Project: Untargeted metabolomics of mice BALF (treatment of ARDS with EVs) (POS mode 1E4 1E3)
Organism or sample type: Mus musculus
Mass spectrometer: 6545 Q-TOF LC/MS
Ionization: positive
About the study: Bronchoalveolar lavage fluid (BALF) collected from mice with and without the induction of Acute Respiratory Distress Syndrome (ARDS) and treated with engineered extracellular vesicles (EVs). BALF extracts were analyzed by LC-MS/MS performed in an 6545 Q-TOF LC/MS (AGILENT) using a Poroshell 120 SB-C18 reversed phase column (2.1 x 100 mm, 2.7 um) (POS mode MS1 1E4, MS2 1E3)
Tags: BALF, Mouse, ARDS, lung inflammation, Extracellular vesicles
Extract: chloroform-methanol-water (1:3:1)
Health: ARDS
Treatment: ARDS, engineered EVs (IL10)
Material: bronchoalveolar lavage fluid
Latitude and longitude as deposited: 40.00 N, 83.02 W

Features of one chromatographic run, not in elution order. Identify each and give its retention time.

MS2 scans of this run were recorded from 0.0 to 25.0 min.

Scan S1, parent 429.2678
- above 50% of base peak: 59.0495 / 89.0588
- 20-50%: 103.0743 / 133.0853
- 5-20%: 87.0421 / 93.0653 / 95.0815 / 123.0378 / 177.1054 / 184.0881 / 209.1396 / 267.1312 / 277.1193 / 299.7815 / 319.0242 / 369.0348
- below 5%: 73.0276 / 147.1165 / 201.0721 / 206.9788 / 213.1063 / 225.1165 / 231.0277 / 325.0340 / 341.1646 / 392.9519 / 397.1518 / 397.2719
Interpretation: C19H41O10+; most likely C19H40O10 as [M+H]+. No structure assigned. Likely class: Organooxygen compounds. Confidence 0.93. Observed at 9.03 min.
Peak formulas, by exact mass: 184.0881: C13H12O+• | 133.0853: C6H13O3+ | 103.0743: C5H11O2+ | 89.0588: C4H9O2+ | 59.0495: C3H7O+
Possible structures for C19H40O10 [M+H]+ (probability): nonaethylene glycol monomethyl ether, COCCOCCOCCOCCOCCOCCOCCOCCOCCO: 52% | something else: 48%

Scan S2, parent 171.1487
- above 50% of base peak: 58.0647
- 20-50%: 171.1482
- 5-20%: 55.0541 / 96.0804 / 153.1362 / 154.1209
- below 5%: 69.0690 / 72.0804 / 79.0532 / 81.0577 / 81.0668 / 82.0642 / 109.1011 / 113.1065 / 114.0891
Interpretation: C9H19N2O+; most likely C9H18N2O as [M+H]+. No structure assigned. Confidence 0.97. Observed at 2.46 min.
Peak formulas, by exact mass: 171.1482: precursor | 154.1209: C9H16NO+ | 113.1065: C6H13N2+ | 96.0804: C6H10N+ | 79.0532: C6H7+ | 69.0690: C5H9+ | 58.0647: C3H8N+ | 55.0541: C4H7+
Possible structures for C9H18N2O [M+H]+ (probability): CC1(C)CC(=NO)CC(C)(C)N1: 38% | something else: 62%

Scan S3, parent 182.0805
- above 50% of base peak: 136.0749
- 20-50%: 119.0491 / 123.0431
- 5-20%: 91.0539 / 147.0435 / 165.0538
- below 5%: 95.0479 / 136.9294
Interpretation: [M+H]+ of Tyrosine (C9H11NO3); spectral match. c1(CC(N)C(=O)O)ccc(O)cc1 Stereochemistry is not determined. Observed at 2.80 min.
Peak formulas, by exact mass: 165.0538: C9H9O3+ | 147.0435: C9H7O2+ | 136.0749: C8H10NO+ | 123.0431: C7H7O2+ | 119.0491: C8H7O+ | 95.0479: C6H7O+ | 91.0539: C7H7+

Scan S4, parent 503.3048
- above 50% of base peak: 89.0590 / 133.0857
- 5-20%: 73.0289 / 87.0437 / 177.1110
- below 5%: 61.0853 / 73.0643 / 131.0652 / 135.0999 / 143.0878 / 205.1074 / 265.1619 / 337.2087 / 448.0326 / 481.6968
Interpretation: [M+H]+, C22H46O12, C(CO)OCCOCCOCCOCCOCCOCCOCCOCCOCCOCCO, undecaethylene glycol [level 2] A positional isomer or stereoisomer could give the same spectrum. Compound class: Organic oxygen compounds > Organooxygen compounds. Observed at 8.71 min.
Peak formulas, by exact mass: 265.1619: C12H25O6+ | 177.1110: C8H17O4+ | 135.0999: C6H15O3+ | 133.0857: C6H13O3+ | 89.0590: C4H9O2+ | 87.0437: C4H7O2+

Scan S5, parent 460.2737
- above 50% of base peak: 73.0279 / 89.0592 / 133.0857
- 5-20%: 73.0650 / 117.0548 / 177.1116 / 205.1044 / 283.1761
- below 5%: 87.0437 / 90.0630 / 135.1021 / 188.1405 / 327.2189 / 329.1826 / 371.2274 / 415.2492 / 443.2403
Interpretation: C19H42NO11+; most likely C19H38O11 as [M+NH4]+. No structure assigned. Likely class: Carboxylic acids and derivatives. Confidence 0.95. Observed at 8.70 min.
Peak formulas, by exact mass: 177.1116: C8H17O4+ | 133.0857: C6H13O3+ | 117.0548: C5H9O3+ | 89.0592: C4H9O2+ | 87.0437: C4H7O2+ | 73.0650: C4H9O+ | 73.0279: C3H5O2+
Possible structures for C19H38O11 [M+NH4]+ (probability): O=COCCOCCOCCOCCOCCOCCOCCOCCOCCO (in silico): 21% | something else: 79%

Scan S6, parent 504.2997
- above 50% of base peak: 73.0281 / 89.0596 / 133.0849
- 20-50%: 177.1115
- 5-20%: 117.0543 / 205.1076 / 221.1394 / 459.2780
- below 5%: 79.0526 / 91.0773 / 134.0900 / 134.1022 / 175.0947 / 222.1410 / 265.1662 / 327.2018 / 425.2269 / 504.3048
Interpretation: C21H46NO12+; most likely C21H42O12 as [M+NH4]+. No structure assigned. Likely class: Carboxylic acids and derivatives. Confidence 0.92. Observed at 9.06 min.
Peak formulas, by exact mass: 504.3048: precursor | 459.2780: C20H43O11+ | 177.1115: C8H17O4+ | 133.0849: C6H13O3+ | 117.0543: C5H9O3+ | 89.0596: C4H9O2+ | 73.0281: C3H5O2+

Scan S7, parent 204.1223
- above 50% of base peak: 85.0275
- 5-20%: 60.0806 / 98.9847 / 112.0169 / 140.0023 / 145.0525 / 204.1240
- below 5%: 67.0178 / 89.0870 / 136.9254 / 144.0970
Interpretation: The ion is C9H18NO4+. Likely class: Carboxylic acids and derivatives. Confidence 1.00. Observed at 2.33 min.
Peak formulas, by exact mass: 204.1240: precursor | 85.0275: C4H5O2+ | 67.0178: C4H3O+ | 60.0806: C3H10N+

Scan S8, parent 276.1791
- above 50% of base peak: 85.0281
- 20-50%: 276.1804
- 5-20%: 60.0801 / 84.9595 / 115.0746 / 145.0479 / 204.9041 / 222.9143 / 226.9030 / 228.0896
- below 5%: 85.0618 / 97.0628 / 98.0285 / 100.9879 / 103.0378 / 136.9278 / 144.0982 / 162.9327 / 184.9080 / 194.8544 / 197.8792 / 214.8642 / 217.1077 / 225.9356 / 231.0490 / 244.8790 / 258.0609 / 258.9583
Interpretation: Fragments are those of a acylcarnitine. Mass fits CAR 6:0;O, C13H25NO5, as [M+H]+. The places of the oxygens and of any double bond are not determined. Observed at 4.82 min.
Peak formulas, by exact mass: 276.1804: precursor | 145.0479: C6H9O4+ | 115.0746: C6H11O2+ | 85.0281: C4H5O2+ | 60.0801: C3H10N+

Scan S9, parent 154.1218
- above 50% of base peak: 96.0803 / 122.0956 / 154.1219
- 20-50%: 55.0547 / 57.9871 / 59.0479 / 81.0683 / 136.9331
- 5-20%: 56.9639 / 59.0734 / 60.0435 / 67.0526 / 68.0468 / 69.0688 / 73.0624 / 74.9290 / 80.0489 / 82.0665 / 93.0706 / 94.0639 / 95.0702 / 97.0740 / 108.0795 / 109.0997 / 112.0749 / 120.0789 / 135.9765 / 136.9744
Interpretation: The ion is C9H16NO+. Confidence 1.00. Observed at 2.49 min.
Peak formulas, by exact mass: 154.1219: precursor | 122.0956: C8H12N+ | 112.0749: C6H10NO+ | 109.0997: C8H13+ | 108.0795: C7H10N+ | 96.0803: C6H10N+ | 94.0639: C6H8N+ | 80.0489: C5H6N+ | 69.0688: C5H9+ | 60.0435: C2H6NO+ | 59.0479: C3H7O+ | 55.0547: C4H7+
Possible structures for C9H15NO [M+H]+ (probability): Pseudopelletierine, CN1C2CCCC1CC(=O)C2: 13% | supinidine methyl ether, COCC1=CCN2CCCC12: 10% | COCC1CCN2CC=CC12 (in silico): 3% | something else: 74%

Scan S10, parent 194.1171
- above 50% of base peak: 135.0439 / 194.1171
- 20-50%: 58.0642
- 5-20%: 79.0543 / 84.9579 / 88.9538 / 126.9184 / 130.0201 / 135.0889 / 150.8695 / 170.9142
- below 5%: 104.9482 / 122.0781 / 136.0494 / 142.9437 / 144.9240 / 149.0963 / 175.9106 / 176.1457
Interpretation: C11H16NO2+; most likely C11H15NO2 as [M+H]+. No structure assigned. Confidence 0.91. Observed at 3.14 min.
Peak formulas, by exact mass: 194.1171: precursor | 149.0963: C10H13O+ | 135.0439: C8H7O2+ | 79.0543: C6H7+ | 58.0642: C3H8N+
Possible structures for C11H15NO2 [M+H]+ (probability): 1,3-Benzodioxolylbutanamine, CCC(N)Cc1ccc2c(c1)OCO2: 16% | CC(N)CCc1ccc2cc1OCO2: 7% | CNC(C)Cc1cccc(C(=O)O)c1 (in silico): 4% | something else: 73%

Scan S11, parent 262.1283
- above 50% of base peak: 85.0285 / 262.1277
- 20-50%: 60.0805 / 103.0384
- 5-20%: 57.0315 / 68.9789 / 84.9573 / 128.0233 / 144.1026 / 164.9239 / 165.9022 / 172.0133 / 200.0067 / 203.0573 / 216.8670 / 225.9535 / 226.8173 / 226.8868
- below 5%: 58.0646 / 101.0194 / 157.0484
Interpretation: [M+H]+ of CAR 4:1;O2, C11H19NO6 (rule-based lipid annotation). Observed at 2.46 min.
Peak formulas, by exact mass: 262.1277: precursor | 103.0384: C4H7O3+ | 85.0285: C4H5O2+ | 60.0805: C3H10N+ | 58.0646: C3H8N+

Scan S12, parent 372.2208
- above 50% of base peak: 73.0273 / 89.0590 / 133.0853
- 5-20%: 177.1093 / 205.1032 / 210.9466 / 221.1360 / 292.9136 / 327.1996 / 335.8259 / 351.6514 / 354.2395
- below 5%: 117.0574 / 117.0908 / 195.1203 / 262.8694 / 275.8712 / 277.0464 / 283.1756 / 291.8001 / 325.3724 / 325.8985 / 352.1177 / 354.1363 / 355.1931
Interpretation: C15H34NO9+; most likely C15H30O9 as [M+NH4]+. No structure assigned. Likely class: Carboxylic acids and derivatives. Confidence 0.97. Observed at 7.79 min.
Peak formulas, by exact mass: 327.1996: C14H31O8+ | 221.1360: C10H21O5+ | 133.0853: C6H13O3+ | 89.0590: C4H9O2+ | 73.0273: C3H5O2+
Possible structures for C15H30O9 [M+NH4]+ (probability): O=COCCOCCOCCOCCOCCOCCOCCO (in silico): 22% | O=C(O)CCOCCOCCOCCOCCOCCOCCO: 5% | something else: 73%

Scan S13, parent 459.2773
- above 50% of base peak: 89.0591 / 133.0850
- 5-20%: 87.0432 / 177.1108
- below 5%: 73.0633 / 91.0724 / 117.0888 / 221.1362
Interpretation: C20H42O11, seen as [M+H]+; assigned to decaethylene glycol, OCCOCCOCCOCCOCCOCCOCCOCCOCCOCCO. Likely class: Organooxygen compounds. Confidence 0.91. Observed at 8.36 min.
Peak formulas, by exact mass: 177.1108: C8H17O4+ | 133.0850: C6H13O3+ | 89.0591: C4H9O2+ | 87.0432: C4H7O2+
Possible structures for C20H42O11 [M+H]+ (probability): decaethylene glycol, OCCOCCOCCOCCOCCOCCOCCOCCOCCOCCO: 91% | something else: 9%

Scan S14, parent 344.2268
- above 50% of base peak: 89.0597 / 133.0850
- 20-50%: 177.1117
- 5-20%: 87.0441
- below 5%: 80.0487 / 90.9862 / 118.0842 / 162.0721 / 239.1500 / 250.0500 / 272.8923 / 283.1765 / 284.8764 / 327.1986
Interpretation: C14H30O8, seen as [M+NH4]+; assigned to heptaethylene glycol, OCCOCCOCCOCCOCCOCCOCCO. Confidence 0.94. Observed at 6.95 min.
Peak formulas, by exact mass: 327.1986: C14H31O8+ | 177.1117: C8H17O4+ | 133.0850: C6H13O3+ | 89.0597: C4H9O2+ | 87.0441: C4H7O2+
Possible structures for C14H30O8 [M+NH4]+ (probability): heptaethylene glycol, OCCOCCOCCOCCOCCOCCOCCO: 94% | something else: 6%

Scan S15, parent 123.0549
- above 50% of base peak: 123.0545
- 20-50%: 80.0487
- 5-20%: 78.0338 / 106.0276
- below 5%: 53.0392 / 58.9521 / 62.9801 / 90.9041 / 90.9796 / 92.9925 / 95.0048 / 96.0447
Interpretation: Putatively Nicotinamide (C6H6N2O, [M+H]+): N=C(O)c1cccnc1. Compound class: Organoheterocyclic compounds > Pyridines and derivatives. Observed at 2.44 min.
Peak formulas, by exact mass: 123.0545: precursor | 106.0276: C6H4NO+ | 96.0447: C5H6NO+ | 80.0487: C5H6N+ | 78.0338: C5H4N+ | 53.0392: C4H5+

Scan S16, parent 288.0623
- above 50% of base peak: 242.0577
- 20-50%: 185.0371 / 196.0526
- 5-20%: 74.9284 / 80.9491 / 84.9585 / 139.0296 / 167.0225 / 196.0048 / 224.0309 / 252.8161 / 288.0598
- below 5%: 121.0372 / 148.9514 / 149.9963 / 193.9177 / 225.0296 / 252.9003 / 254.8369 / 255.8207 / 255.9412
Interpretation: C10H14N3O5S+; most likely C10H13N3O5S as [M+H]+. No structure assigned. Confidence 0.95. Observed at 3.34 min.
Peak formulas, by exact mass: 242.0577: C9H12N3O3S+ | 196.0526: C8H10N3OS+ | 196.0048: C8H6NO3S+ | 185.0371: C7H9N2O2S+
Possible structures for C10H13N3O5S [M+H]+ (probability): NC(CCc1nc(C(=O)NCC(=O)O)cs1)C(=O)O: 34% | something else: 66%

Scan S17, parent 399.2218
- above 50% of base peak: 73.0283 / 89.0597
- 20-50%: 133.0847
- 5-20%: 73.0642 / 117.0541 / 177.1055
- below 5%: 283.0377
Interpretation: C17H35O10+; most likely C17H34O10 as [M+H]+. No structure assigned. Confidence 0.92. Observed at 8.27 min.
Peak formulas, by exact mass: 133.0847: C6H13O3+ | 117.0541: C5H9O3+ | 89.0597: C4H9O2+ | 73.0642: C4H9O+ | 73.0283: C3H5O2+
Possible structures for C17H34O10 [M+H]+ (probability): O=COCCOCCOCCOCCOCCOCCOCCOCCO (in silico): 17% | O=C(O)CCOCCOCCOCCOCCOCCOCCOCCO: 15% | something else: 68%

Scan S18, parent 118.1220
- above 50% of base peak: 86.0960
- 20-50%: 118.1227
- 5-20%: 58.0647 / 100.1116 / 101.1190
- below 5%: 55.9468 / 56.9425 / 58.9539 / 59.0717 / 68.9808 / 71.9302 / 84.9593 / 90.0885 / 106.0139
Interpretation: The ion is C6H16NO+. Confidence 1.00. Observed at 2.50 min.
Peak formulas, by exact mass: 118.1227: precursor | 100.1116: C6H14N+ | 86.0960: C5H12N+ | 58.0647: C3H8N+
Possible structures for C6H15NO [M+H]+ (probability): N,N-diethylethanamine oxide, CC[N+]([O-])(CC)CC: 10% | something else: 90%

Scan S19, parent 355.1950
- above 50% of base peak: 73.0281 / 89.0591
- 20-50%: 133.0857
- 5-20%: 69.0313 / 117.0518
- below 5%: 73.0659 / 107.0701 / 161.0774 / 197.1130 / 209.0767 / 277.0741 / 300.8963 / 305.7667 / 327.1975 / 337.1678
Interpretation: C15H31O9+; most likely C15H30O9 as [M+H]+. No structure assigned. Likely class: Carboxylic acids and derivatives. Confidence 0.97. Observed at 7.79 min.
Peak formulas, by exact mass: 133.0857: C6H13O3+ | 89.0591: C4H9O2+ | 73.0281: C3H5O2+
Possible structures for C15H30O9 [M+H]+ (probability): O=COCCOCCOCCOCCOCCOCCOCCO (in silico): 22% | something else: 78%
